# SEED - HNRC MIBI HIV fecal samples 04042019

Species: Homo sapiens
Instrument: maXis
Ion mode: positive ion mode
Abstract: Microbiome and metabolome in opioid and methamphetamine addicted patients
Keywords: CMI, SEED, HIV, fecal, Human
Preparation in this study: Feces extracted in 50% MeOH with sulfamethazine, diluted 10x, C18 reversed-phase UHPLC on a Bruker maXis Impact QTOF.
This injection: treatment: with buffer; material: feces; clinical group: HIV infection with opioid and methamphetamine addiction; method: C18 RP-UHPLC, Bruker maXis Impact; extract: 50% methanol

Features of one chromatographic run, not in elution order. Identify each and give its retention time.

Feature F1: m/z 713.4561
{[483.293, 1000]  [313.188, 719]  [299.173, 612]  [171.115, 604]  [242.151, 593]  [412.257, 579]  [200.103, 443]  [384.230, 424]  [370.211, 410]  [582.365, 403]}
Ion C33H61N8O9+, likely [M+H]+ of C33H60N8O9; structure open. Likely class: Carboxylic acids and derivatives. Elutes at 3.7 min.
Peak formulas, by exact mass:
m/z 171.115 C8H15N2O2+
m/z 200.103 C6H12N6O2+•
m/z 242.151 C11H20N3O3+
m/z 483.293 C17H39N8O8+
m/z 582.365 C27H48N7O7+

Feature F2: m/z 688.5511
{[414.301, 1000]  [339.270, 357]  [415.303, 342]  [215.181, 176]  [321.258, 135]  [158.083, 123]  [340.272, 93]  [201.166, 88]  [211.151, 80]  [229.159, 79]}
Ion C42H74NO6+, likely [M+H]+ of C42H73NO6; structure open. Likely class: Steroids and steroid derivatives. Elutes at 10.2 min.
Peak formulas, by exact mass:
m/z 158.083 C7H12NO3+
m/z 201.166 C15H21+
m/z 215.181 C16H23+
m/z 229.159 C16H21O+
m/z 339.270 C24H35O+
Possible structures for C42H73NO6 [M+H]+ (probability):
CCCCCCCCCCCCCCCC(=O)OC1CCC2(C)C(CCC3C2CC(O)C2(C)C(C(C)CCC(=O)NCC(=O)O)CCC32)C1 0.45
none of these 0.55

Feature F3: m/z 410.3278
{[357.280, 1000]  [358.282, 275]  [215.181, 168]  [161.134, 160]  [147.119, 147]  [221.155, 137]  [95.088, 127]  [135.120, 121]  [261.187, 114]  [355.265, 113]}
Ion formula C24H44NO4+; adduct and structure open. Likely class: Steroids and steroid derivatives. Elutes at 6.0 min.
Peak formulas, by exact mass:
m/z 161.134 C12H17+
m/z 215.181 C16H23+
m/z 221.155 C14H21O2+
m/z 357.280 C24H37O2+
Possible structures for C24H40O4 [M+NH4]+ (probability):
Hyodeoxycholic acid, CC(CCC(=O)O)C1CCC2C3CC(O)C4CC(O)CCC4(C)C3CCC12C 0.11
Deoxycholic acid, CC(CCC(=O)O)C1CCC2C3CCC4CC(O)CCC4(C)C3CC(O)C12C 0.07
Avideoxycholic acid, CC(CCC(=O)O)C1C(O)CC2C3CCC4CC(O)CCC4(C)C3CCC21C 0.04
ChenoDeoxyCholic acid, CC(CCC(=O)O)C1CCC2C3C(O)CC4CC(O)CCC4(C)C3CCC12C 0.04
CC(CCC(=O)O)C1CCC2C3CCC4CC(O)CCC4(CO)C3CCC12C 0.03
none of these 0.71

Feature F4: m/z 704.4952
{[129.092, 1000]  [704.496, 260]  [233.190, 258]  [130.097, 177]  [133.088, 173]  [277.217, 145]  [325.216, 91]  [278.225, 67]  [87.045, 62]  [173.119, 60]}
Ion C37H70NO11+, likely [M+NH4]+ of C37H66O11; structure open. Elutes at 7.9 min.
Peak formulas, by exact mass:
m/z 87.045 C4H7O2+
m/z 129.092 C7H13O2+
m/z 173.119 C9H17O3+
m/z 277.217 C18H29O2+
m/z 704.496 precursor
Possible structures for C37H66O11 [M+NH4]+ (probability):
CCCCCCCCc1ccc(OCCOCCOCCOCCOCCOCCOCCOCCOCCOC(=O)CCCC)cc1 (in silico) 0.07
CCCCCCCCc1ccc(OCCOCCOCCOCCOCCOCCOCCOCCOCCOC(=O)C(C)CC)cc1 (in silico) 0.04
none of these 0.89

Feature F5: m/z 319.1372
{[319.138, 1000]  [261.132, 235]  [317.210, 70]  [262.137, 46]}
Ion formula C12H24NaO8+; adduct and structure open. Elutes at 2.2 min.
Peak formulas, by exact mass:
m/z 261.132 C10H22NaO6+
m/z 319.138 precursor

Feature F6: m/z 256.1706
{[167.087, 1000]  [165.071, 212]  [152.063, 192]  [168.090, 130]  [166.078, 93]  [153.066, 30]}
Ion formula C17H22NO+; adduct and structure open. Likely class: Benzene and substituted derivatives. Elutes at 4.0 min.
Peak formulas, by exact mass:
m/z 152.063 C12H8+•
m/z 167.087 C13H11+
